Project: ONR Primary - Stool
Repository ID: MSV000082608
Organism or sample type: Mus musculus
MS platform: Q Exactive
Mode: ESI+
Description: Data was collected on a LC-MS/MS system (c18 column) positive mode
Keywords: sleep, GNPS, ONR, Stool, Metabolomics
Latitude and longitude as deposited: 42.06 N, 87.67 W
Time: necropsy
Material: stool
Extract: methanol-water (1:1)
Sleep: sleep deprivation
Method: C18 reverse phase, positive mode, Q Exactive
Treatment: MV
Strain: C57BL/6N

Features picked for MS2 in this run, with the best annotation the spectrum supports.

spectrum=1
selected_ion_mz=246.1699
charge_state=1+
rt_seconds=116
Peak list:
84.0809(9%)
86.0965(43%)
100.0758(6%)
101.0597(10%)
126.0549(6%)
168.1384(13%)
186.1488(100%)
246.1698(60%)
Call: Composition C12H24NO4+; not identified further. Likely class: Carboxylic acids and derivatives.
Peak assignments: 84.0809 = C5H10N+ | 86.0965 = C5H12N+ | 100.0758 = C5H10NO+ | 101.0597 = C5H9O2+ | 126.0549 = C6H8NO2+ | 168.1384 = C10H18NO+ | 186.1488 = C10H20NO2+ | 246.1698 = precursor

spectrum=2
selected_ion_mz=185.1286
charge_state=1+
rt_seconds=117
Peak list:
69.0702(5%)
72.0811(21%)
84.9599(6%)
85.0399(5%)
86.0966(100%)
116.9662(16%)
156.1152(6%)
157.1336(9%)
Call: Composition C9H17N2O2+; not identified further.
Peak assignments: 69.0702 = C5H9+ | 72.0811 = C4H10N+ | 85.0399 = C3H5N2O+ | 86.0966 = C5H12N+ | 157.1336 = C8H17N2O+

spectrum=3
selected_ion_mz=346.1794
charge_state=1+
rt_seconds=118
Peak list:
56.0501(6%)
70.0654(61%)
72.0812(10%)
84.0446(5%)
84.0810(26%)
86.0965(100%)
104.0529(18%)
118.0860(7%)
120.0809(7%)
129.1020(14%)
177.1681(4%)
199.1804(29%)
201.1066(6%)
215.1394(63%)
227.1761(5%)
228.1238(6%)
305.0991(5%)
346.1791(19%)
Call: Likely formula C15H27N3O4S ([M+H]+, ion C15H28N3O4S+).
Peak assignments: 56.0501 = C3H6N+ | 70.0654 = C4H8N+ | 72.0812 = C4H10N+ | 84.0446 = C4H6NO+ | 84.0810 = C5H10N+ | 86.0965 = C5H12N+ | 104.0529 = C4H10NS+ | 118.0860 = C5H12NO2+ | 120.0809 = C8H10N+ | 129.1020 = C6H13N2O+ | 199.1804 = C11H23N2O+ | 201.1066 = C9H17N2OS+ | 215.1394 = C10H19N2O3+ | 227.1761 = C12H23N2O2+ | 228.1238 = C11H18NO4+ | 346.1791 = precursor
Ranked candidates for C15H27N3O4S [M+H]+: Met-Pro-Val, CSCCC(N)C(=O)N1CCCC1C(=O)NC(C(=O)O)C(C)C (32%) | something else (68%)

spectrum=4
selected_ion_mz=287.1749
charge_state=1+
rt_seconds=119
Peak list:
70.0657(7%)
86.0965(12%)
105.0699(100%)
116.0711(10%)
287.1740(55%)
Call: Ion formula probably C17H23N2O2+.
Peak assignments: 70.0657 = C4H8N+ | 86.0965 = C5H12N+ | 105.0699 = C8H9+ | 116.0711 = C5H10NO2+ | 287.1740 = precursor

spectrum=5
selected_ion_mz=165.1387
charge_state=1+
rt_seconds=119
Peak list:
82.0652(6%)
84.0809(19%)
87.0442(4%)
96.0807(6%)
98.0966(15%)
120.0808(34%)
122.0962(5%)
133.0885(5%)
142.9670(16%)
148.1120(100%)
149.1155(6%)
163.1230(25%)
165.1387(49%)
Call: Likely formula C10H16N2 ([M+H]+, ion C10H17N2+).
Peak assignments: 82.0652 = C5H8N+ | 84.0809 = C5H10N+ | 96.0807 = C6H10N+ | 98.0966 = C6H12N+ | 120.0808 = C8H10N+ | 122.0962 = C8H12N+ | 148.1120 = C10H14N+ | 165.1387 = precursor
Ranked candidates for C10H16N2 [M+H]+: 2-(1-methylpyrrol-2-yl)piperidine, Cn1cccc1C1CCCCN1 (7%) | 6-(pyrrolidin-2-ylidenemethyl)-2,3,4,5-tetrahydropyridine, C(=C1CCCN1)C1=NCCCC1 (4%) | something else (89%)

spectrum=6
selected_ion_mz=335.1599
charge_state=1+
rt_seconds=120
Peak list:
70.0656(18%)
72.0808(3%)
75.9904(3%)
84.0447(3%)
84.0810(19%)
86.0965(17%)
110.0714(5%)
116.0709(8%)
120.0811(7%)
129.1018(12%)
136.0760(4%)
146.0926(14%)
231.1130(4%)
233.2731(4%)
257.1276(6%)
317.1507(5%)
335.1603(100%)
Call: Ion formula probably C17H23N2O5+.
Peak assignments: 70.0656 = C4H8N+ | 72.0808 = C4H10N+ | 84.0447 = C4H6NO+ | 84.0810 = C5H10N+ | 86.0965 = C5H12N+ | 116.0709 = C5H10NO2+ | 120.0811 = C8H10N+ | 129.1018 = C6H13N2O+ | 136.0760 = C8H10NO+ | 231.1130 = C13H15N2O2+ | 257.1276 = C15H17N2O2+ | 317.1507 = C17H21N2O4+ | 335.1603 = precursor
Ranked candidates for C17H19NO5 [M+NH4]+: Clivonine, CN1CCC2CC(O)C3OC(=O)c4cc5c(cc4C3C21)OCO5 (13%) | something else (87%)

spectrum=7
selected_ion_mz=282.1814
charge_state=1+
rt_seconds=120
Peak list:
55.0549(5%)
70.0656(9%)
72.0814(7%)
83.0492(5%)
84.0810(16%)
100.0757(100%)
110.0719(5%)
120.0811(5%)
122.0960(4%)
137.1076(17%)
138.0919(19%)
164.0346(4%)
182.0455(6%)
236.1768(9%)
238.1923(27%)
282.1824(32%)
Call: Composition C14H24N3O3+; not identified further.
Peak assignments: 55.0549 = C4H7+ | 70.0656 = C4H8N+ | 72.0814 = C4H10N+ | 83.0492 = C5H7O+ | 84.0810 = C5H10N+ | 100.0757 = C5H10NO+ | 110.0719 = C5H8N3+ | 120.0811 = C8H10N+ | 122.0960 = C8H12N+ | 137.1076 = C8H13N2+ | 138.0919 = C8H12NO+ | 236.1768 = C13H22N3O+ | 238.1923 = C13H24N3O+ | 282.1824 = precursor

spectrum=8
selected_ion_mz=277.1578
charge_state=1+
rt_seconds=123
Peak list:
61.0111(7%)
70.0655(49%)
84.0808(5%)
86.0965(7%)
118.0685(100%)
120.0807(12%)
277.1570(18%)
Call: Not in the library, but it fragments like Met-Leu (CSCCC(N)C(=O)NC(CC(C)C)C(=O)O) offset by +14.0157 = +CH2. That gives C12H24N2O3S ([M+H]+). Most simply one more CH2 (methylated form or homolog), position undetermined. The link is tentative.
Peak assignments: 61.0111 = C2H5S+ | 70.0655 = C4H8N+ | 84.0808 = C5H10N+ | 86.0965 = C5H12N+ | 118.0685 = C5H12NS+ | 120.0807 = C8H10N+ | 277.1570 = precursor

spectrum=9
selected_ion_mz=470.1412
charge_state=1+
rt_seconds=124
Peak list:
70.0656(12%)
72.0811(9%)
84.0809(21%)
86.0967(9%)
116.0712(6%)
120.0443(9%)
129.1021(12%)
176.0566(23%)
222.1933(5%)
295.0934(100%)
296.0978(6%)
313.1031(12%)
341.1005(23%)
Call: Likely formula C20H19N7O7 ([M+H]+, ion C20H20N7O7+).
Peak assignments: 70.0656 = C4H8N+ | 72.0811 = C4H10N+ | 84.0809 = C5H10N+ | 86.0967 = C5H12N+ | 116.0712 = C5H10NO2+ | 120.0443 = C7H6NO+ | 129.1021 = C6H13N2O+ | 176.0566 = C7H6N5O+
Ranked candidates for C20H19N7O7 [M+H]+: N=c1nc(O)c2nc(CN(C=O)c3ccc(C(=O)NC(CCC(=O)O)C(=O)O)cc3)cnc2[nH]1 (45%) | something else (55%)

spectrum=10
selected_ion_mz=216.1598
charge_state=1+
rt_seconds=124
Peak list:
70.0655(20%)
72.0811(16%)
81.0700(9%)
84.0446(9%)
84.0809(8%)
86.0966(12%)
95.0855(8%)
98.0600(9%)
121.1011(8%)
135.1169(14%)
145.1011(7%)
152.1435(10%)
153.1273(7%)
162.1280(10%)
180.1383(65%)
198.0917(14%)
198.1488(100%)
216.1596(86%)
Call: Likely formula C11H21NO3 ([M+H]+, ion C11H22NO3+).
Peak assignments: 70.0655 = C4H8N+ | 72.0811 = C4H10N+ | 81.0700 = C6H9+ | 84.0446 = C4H6NO+ | 84.0809 = C5H10N+ | 86.0966 = C5H12N+ | 95.0855 = C7H11+ | 98.0600 = C5H8NO+ | 121.1011 = C9H13+ | 135.1169 = C10H15+ | 145.1011 = C11H13+ | 152.1435 = C10H18N+ | 153.1273 = C10H17O+ | 162.1280 = C11H16N+ | 180.1383 = C11H18NO+ | 198.1488 = C11H20NO2+ | 216.1596 = precursor

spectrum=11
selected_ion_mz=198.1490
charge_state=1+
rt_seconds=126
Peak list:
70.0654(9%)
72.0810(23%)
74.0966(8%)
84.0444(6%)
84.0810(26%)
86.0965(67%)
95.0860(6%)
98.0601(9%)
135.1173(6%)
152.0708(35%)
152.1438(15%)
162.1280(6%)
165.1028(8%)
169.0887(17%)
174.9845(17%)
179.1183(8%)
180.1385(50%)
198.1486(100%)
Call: Composition C11H20NO2+; not identified further.
Peak assignments: 70.0654 = C4H8N+ | 72.0810 = C4H10N+ | 74.0966 = C4H12N+ | 84.0444 = C4H6NO+ | 84.0810 = C5H10N+ | 86.0965 = C5H12N+ | 95.0860 = C7H11+ | 98.0601 = C5H8NO+ | 135.1173 = C10H15+ | 152.1438 = C10H18N+ | 162.1280 = C11H16N+ | 180.1385 = C11H18NO+ | 198.1486 = precursor

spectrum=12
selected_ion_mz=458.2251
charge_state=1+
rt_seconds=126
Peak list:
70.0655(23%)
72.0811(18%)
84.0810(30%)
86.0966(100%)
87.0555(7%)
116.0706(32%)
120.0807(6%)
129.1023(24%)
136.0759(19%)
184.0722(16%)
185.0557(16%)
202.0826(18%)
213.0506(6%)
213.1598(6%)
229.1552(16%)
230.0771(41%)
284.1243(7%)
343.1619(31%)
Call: Likely formula C19H31N5O8 ([M+H]+, ion C19H32N5O8+).
Peak assignments: 70.0655 = C4H8N+ | 72.0811 = C4H10N+ | 84.0810 = C5H10N+ | 86.0966 = C5H12N+ | 87.0555 = C3H7N2O+ | 116.0706 = C5H10NO2+ | 120.0807 = C8H10N+ | 129.1023 = C6H13N2O+ | 136.0759 = C8H10NO+ | 184.0722 = C7H10N3O3+ | 185.0557 = C7H9N2O4+ | 202.0826 = C7H12N3O4+ | 213.0506 = C8H9N2O5+ | 213.1598 = C11H21N2O2+ | 229.1552 = C11H21N2O3+ | 230.0771 = C8H12N3O5+ | 284.1243 = C12H18N3O5+ | 343.1619 = C14H23N4O6+

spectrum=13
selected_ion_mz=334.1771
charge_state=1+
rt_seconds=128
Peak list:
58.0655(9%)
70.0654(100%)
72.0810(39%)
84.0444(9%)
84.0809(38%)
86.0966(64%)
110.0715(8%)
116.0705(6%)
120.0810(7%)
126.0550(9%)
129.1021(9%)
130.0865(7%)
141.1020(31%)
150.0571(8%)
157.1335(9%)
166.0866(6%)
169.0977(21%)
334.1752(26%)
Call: Likely formula C17H23N3O4 ([M+H]+, ion C17H24N3O4+).
Peak assignments: 58.0655 = C3H8N+ | 70.0654 = C4H8N+ | 72.0810 = C4H10N+ | 84.0444 = C4H6NO+ | 84.0809 = C5H10N+ | 86.0966 = C5H12N+ | 110.0715 = C5H8N3+ | 116.0705 = C5H10NO2+ | 120.0810 = C8H10N+ | 126.0550 = C6H8NO2+ | 129.1021 = C6H13N2O+ | 130.0865 = C6H12NO2+ | 141.1020 = C7H13N2O+ | 157.1335 = C8H17N2O+ | 166.0866 = C9H12NO2+ | 169.0977 = C8H13N2O2+ | 334.1752 = precursor
Ranked candidates for C17H23N3O4 [M+H]+: Pro-Ala-Phe, CC(NC(=O)C1CCCN1)C(=O)NC(Cc1ccccc1)C(=O)O (45%) | Ala-Pro-Phe, CC(N)C(=O)N1CCCC1C(=O)NC(Cc1ccccc1)C(=O)O (11%) | Ala-Phe-Pro, CC(N)C(=O)NC(Cc1ccccc1)C(=O)N1CCCC1C(=O)O (3%) | something else (41%)

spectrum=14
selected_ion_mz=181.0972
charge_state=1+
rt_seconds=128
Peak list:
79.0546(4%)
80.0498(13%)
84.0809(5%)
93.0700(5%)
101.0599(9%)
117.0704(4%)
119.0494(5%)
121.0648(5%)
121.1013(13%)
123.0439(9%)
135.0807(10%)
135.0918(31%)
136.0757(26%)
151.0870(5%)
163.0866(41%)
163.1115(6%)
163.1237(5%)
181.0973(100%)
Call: Composition C9H13N2O2+; not identified further.
Peak assignments: 79.0546 = C6H7+ | 80.0498 = C5H6N+ | 84.0809 = C5H10N+ | 93.0700 = C7H9+ | 101.0599 = C5H9O2+ | 119.0494 = C8H7O+ | 121.0648 = C8H9O+ | 123.0439 = C7H7O2+ | 135.0918 = C8H11N2+ | 136.0757 = C8H10NO+ | 151.0870 = C8H11N2O+ | 163.0866 = C9H11N2O+ | 181.0973 = precursor

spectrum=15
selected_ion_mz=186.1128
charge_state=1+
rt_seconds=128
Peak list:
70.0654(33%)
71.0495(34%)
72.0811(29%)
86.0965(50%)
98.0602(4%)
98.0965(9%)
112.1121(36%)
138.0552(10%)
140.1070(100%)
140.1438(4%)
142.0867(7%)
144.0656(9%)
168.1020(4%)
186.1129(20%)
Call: Composition C9H16NO3+; not identified further.
Peak assignments: 70.0654 = C4H8N+ | 71.0495 = C4H7O+ | 72.0811 = C4H10N+ | 86.0965 = C5H12N+ | 98.0602 = C5H8NO+ | 98.0965 = C6H12N+ | 112.1121 = C7H14N+ | 138.0552 = C7H8NO2+ | 140.1070 = C8H14NO+ | 142.0867 = C7H12NO2+ | 144.0656 = C6H10NO3+ | 168.1020 = C9H14NO2+ | 186.1129 = precursor

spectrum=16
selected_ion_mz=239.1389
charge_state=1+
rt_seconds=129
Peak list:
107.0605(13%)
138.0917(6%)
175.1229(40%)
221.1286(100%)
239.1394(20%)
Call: Likely formula C12H18N2O3 ([M+H]+, ion C12H19N2O3+). Likely class: Carboxylic acids and derivatives.
Peak assignments: 107.0605 = C6H7N2+ | 138.0917 = C8H12NO+ | 175.1229 = C11H15N2+ | 221.1286 = C12H17N2O2+ | 239.1394 = precursor

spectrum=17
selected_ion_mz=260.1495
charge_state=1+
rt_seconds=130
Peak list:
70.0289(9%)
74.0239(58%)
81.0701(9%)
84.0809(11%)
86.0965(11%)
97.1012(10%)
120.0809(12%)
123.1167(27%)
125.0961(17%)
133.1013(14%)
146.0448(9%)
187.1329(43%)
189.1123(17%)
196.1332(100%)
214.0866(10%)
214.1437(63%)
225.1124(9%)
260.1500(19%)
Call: Likely formula C12H21NO5 ([M+H]+, ion C12H22NO5+).
Peak assignments: 70.0289 = C3H4NO+ | 74.0239 = C2H4NO2+ | 81.0701 = C6H9+ | 84.0809 = C5H10N+ | 86.0965 = C5H12N+ | 97.1012 = C7H13+ | 120.0809 = C8H10N+ | 123.1167 = C9H15+ | 125.0961 = C8H13O+ | 133.1013 = C10H13+ | 146.0448 = C5H8NO4+ | 187.1329 = C10H19O3+ | 189.1123 = C9H17O4+ | 196.1332 = C11H18NO2+ | 214.1437 = C11H20NO3+ | 225.1124 = C12H17O4+ | 260.1500 = precursor

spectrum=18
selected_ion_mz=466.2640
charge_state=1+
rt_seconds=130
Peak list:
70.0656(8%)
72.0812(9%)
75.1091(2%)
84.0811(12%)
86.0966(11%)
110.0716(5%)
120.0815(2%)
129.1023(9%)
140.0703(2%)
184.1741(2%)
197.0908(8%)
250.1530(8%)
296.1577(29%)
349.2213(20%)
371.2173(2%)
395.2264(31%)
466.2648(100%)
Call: Likely formula C20H37N5O6 ([M+Na]+, ion C20H37N5NaO6+). Another ion of the same compound would help confirm this.
Peak assignments: 70.0656 = C4H8N+ | 72.0812 = C4H10N+ | 84.0811 = C5H10N+ | 86.0966 = C5H12N+ | 110.0716 = C5H8N3+ | 120.0815 = C8H10N+ | 129.1023 = C6H13N2O+ | 140.0703 = C7H10NO2+ | 197.0908 = C7H11N5O2+• | 250.1530 = C11H21N3NaO2+ | 349.2213 = C16H30N4NaO3+ | 371.2173 = C18H31N2O6+ | 395.2264 = C17H32N4NaO5+ | 466.2648 = precursor

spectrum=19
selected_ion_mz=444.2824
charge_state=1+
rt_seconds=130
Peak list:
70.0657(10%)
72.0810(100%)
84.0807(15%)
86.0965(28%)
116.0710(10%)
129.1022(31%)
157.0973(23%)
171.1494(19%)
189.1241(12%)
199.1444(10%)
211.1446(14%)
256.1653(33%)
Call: Likely formula C20H37N5O6 ([M+H]+, ion C20H38N5O6+). Likely class: Carboxylic acids and derivatives.
Peak assignments: 70.0657 = C4H8N+ | 72.0810 = C4H10N+ | 84.0807 = C5H10N+ | 86.0965 = C5H12N+ | 116.0710 = C5H10NO2+ | 129.1022 = C6H13N2O+ | 157.0973 = C7H13N2O2+ | 171.1494 = C9H19N2O+ | 189.1241 = C8H17N2O3+ | 199.1444 = C10H19N2O2+ | 211.1446 = C11H19N2O2+ | 256.1653 = C12H22N3O3+
Ranked candidates for C20H37N5O6 [M+H]+: CC(NC(=O)C(NC(=O)C(NC(=O)C(NC(=O)CN)C(C)C)C(C)C)C(C)C)C(=O)O (in silico) (12%) | CC(NC(=O)C(NC(=O)C(NC(=O)CN)C(C)C)C(C)C)C(=O)NC(C(=O)O)C(C)C (in silico) (3%) | something else (85%)

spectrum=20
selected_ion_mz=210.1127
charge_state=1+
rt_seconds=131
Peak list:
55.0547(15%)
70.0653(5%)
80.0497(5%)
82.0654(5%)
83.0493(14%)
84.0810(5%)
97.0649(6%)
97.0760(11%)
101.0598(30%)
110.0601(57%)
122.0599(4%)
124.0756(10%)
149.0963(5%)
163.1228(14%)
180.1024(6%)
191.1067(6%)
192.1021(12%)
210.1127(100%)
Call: Composition C11H16NO3+; not identified further.
Peak assignments: 55.0547 = C4H7+ | 70.0653 = C4H8N+ | 80.0497 = C5H6N+ | 82.0654 = C5H8N+ | 83.0493 = C5H7O+ | 84.0810 = C5H10N+ | 97.0649 = C6H9O+ | 101.0598 = C5H9O2+ | 110.0601 = C6H8NO+ | 122.0599 = C7H8NO+ | 124.0756 = C7H10NO+ | 149.0963 = C10H13O+ | 180.1024 = C10H14NO2+ | 192.1021 = C11H14NO2+ | 210.1127 = precursor

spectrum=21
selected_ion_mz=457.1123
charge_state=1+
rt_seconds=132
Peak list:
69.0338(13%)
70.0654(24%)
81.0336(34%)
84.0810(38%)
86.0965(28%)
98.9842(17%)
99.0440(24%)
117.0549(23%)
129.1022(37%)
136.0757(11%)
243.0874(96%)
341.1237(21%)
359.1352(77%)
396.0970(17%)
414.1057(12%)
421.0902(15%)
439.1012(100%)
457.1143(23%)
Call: C17H21N4O9P, seen as [M+H]+. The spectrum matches flavin mononucleotide, Cc1cc2nc3c(=O)[nH]c(=O)nc-3n(CC(O)C(O)C(O)COP(=O)(O)O)c2cc1C (MSI level 2).
Peak assignments: 69.0338 = C4H5O+ | 70.0654 = C4H8N+ | 81.0336 = C5H5O+ | 84.0810 = C5H10N+ | 98.9842 = H4O4P+ | 99.0440 = C5H7O2+ | 117.0549 = C5H9O3+ | 359.1352 = C17H19N4O5+ | 396.0970 = C16H19N3O7P+ | 414.1057 = C16H21N3O8P+ | 421.0902 = C17H18N4O7P+ | 439.1012 = C17H20N4O8P+ | 457.1143 = precursor

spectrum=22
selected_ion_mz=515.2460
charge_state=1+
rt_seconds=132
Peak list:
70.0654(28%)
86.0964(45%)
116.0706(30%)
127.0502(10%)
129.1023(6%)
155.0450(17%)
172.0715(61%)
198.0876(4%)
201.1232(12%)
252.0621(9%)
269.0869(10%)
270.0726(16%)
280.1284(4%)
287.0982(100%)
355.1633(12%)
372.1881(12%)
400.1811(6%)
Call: Likely formula C21H34N6O9 ([M+H]+, ion C21H35N6O9+).
Peak assignments: 70.0654 = C4H8N+ | 86.0964 = C5H12N+ | 116.0706 = C5H10NO2+ | 127.0502 = C5H7N2O2+ | 129.1023 = C6H13N2O+ | 155.0450 = C6H7N2O3+ | 172.0715 = C6H10N3O3+ | 198.0876 = C8H12N3O3+ | 201.1232 = C9H17N2O3+ | 252.0621 = C10H10N3O5+ | 270.0726 = C10H12N3O6+ | 280.1284 = C13H18N3O4+ | 287.0982 = C10H15N4O6+ | 372.1881 = C15H26N5O6+ | 400.1811 = C16H26N5O7+

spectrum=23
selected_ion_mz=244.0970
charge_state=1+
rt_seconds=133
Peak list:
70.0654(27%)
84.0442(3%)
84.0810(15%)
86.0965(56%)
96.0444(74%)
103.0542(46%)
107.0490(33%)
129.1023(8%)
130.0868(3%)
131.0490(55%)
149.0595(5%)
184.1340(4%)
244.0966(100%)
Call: Composition C14H14NO3+; not identified further.
Peak assignments: 70.0654 = C4H8N+ | 84.0442 = C4H6NO+ | 96.0444 = C5H6NO+ | 103.0542 = C8H7+ | 107.0490 = C7H7O+ | 131.0490 = C9H7O+ | 149.0595 = C9H9O2+ | 244.0966 = precursor
Ranked candidates for C14H14NO3 [M]+: 2-(3-hydroxypyridin-1-ium-1-yl)-3-phenylpropanoate, O=C(O)C(Cc1ccccc1)[n+]1cccc(O)c1 (30%) | something else (70%)

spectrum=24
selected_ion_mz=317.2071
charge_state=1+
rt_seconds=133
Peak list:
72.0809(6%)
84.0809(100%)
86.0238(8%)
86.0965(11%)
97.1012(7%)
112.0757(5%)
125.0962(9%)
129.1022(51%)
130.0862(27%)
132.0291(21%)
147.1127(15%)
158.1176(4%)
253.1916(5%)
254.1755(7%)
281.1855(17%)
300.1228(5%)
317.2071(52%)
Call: Likely formula C15H28N2O5 ([M+H]+, ion C15H29N2O5+).
Peak assignments: 72.0809 = C4H10N+ | 84.0809 = C5H10N+ | 86.0238 = C3H4NO2+ | 86.0965 = C5H12N+ | 97.1012 = C7H13+ | 112.0757 = C6H10NO+ | 125.0962 = C8H13O+ | 129.1022 = C6H13N2O+ | 130.0862 = C6H12NO2+ | 132.0291 = C4H6NO4+ | 147.1127 = C6H15N2O2+ | 158.1176 = C8H16NO2+ | 253.1916 = C14H25N2O2+ | 254.1755 = C14H24NO3+ | 281.1855 = C15H25N2O3+ | 317.2071 = precursor
Ranked candidates for C15H28N2O5 [M+H]+: 9-[[(1S)-5-amino-1-carboxypentyl]amino]-9-oxononanoic acid, NCCCCC(NC(=O)CCCCCCCC(=O)O)C(=O)O (in silico) (17%) | 9-[[(5S)-5-amino-5-carboxypentyl]amino]-9-oxononanoic acid, NC(CCCCNC(=O)CCCCCCCC(=O)O)C(=O)O (11%) | something else (72%)

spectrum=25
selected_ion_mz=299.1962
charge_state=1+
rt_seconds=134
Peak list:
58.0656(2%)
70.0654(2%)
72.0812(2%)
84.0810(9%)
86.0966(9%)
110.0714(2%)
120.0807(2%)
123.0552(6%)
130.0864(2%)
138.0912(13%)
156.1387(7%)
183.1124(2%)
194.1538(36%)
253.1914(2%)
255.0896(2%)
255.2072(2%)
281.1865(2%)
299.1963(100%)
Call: Ion formula probably C15H27N2O4+.
Peak assignments: 58.0656 = C3H8N+ | 70.0654 = C4H8N+ | 72.0812 = C4H10N+ | 84.0810 = C5H10N+ | 86.0966 = C5H12N+ | 120.0807 = C8H10N+ | 123.0552 = C6H7N2O+ | 130.0864 = C6H12NO2+ | 138.0912 = C8H12NO+ | 156.1387 = C9H18NO+ | 183.1124 = C9H15N2O2+ | 194.1538 = C12H20NO+ | 253.1914 = C14H25N2O2+ | 255.2072 = C14H27N2O2+ | 281.1865 = C15H25N2O3+ | 299.1963 = precursor

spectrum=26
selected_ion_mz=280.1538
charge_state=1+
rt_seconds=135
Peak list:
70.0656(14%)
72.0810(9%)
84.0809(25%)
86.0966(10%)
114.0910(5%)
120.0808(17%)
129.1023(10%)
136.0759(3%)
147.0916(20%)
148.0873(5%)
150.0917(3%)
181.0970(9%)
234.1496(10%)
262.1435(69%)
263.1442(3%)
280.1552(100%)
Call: Composition C15H22NO4+; not identified further.
Peak assignments: 70.0656 = C4H8N+ | 72.0810 = C4H10N+ | 84.0809 = C5H10N+ | 86.0966 = C5H12N+ | 114.0910 = C6H12NO+ | 120.0808 = C8H10N+ | 136.0759 = C8H10NO+ | 150.0917 = C9H12NO+ | 234.1496 = C14H20NO2+ | 262.1435 = C15H20NO3+ | 280.1552 = precursor

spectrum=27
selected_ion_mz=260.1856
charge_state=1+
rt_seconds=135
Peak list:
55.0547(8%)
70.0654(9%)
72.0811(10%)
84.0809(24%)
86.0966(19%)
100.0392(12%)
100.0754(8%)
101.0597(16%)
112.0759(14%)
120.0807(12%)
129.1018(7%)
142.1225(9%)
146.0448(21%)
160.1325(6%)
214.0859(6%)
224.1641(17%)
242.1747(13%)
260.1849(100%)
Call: Composition C13H26NO4+; not identified further.
Peak assignments: 55.0547 = C4H7+ | 70.0654 = C4H8N+ | 72.0811 = C4H10N+ | 84.0809 = C5H10N+ | 86.0966 = C5H12N+ | 100.0392 = C4H6NO2+ | 100.0754 = C5H10NO+ | 101.0597 = C5H9O2+ | 112.0759 = C6H10NO+ | 120.0807 = C8H10N+ | 142.1225 = C8H16NO+ | 146.0448 = C5H8NO4+ | 160.1325 = C8H18NO2+ | 224.1641 = C13H22NO2+ | 242.1747 = C13H24NO3+ | 260.1849 = precursor

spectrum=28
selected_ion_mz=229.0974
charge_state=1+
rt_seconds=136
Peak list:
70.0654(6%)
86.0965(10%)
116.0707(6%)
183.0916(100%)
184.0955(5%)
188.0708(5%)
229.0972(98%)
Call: Ion formula probably C13H13N2O2+.
Peak assignments: 70.0654 = C4H8N+ | 183.0916 = C12H11N2+ | 188.0708 = C11H10NO2+ | 229.0972 = precursor
Ranked candidates for C13H12N2O2 [M+H]+: CC1=NC(C(=O)O)Cc2c1[nH]c1ccccc21 (32%) | something else (68%)

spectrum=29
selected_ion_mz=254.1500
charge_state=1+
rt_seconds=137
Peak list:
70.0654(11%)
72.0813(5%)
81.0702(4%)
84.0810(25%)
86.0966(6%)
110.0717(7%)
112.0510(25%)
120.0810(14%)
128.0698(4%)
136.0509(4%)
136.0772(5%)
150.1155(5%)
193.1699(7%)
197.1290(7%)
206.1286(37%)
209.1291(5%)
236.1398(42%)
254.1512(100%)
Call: Ion formula probably C12H20N3O3+.
Peak assignments: 70.0654 = C4H8N+ | 72.0813 = C4H10N+ | 81.0702 = C6H9+ | 84.0810 = C5H10N+ | 86.0966 = C5H12N+ | 110.0717 = C5H8N3+ | 112.0510 = C4H6N3O+ | 120.0810 = C8H10N+ | 128.0698 = C6H10NO2+ | 136.0509 = C6H6N3O+ | 150.1155 = C9H14N2+• | 197.1290 = C10H17N2O2+ | 206.1286 = C11H16N3O+ | 209.1291 = C11H17N2O2+ | 236.1398 = C12H18N3O2+ | 254.1512 = precursor
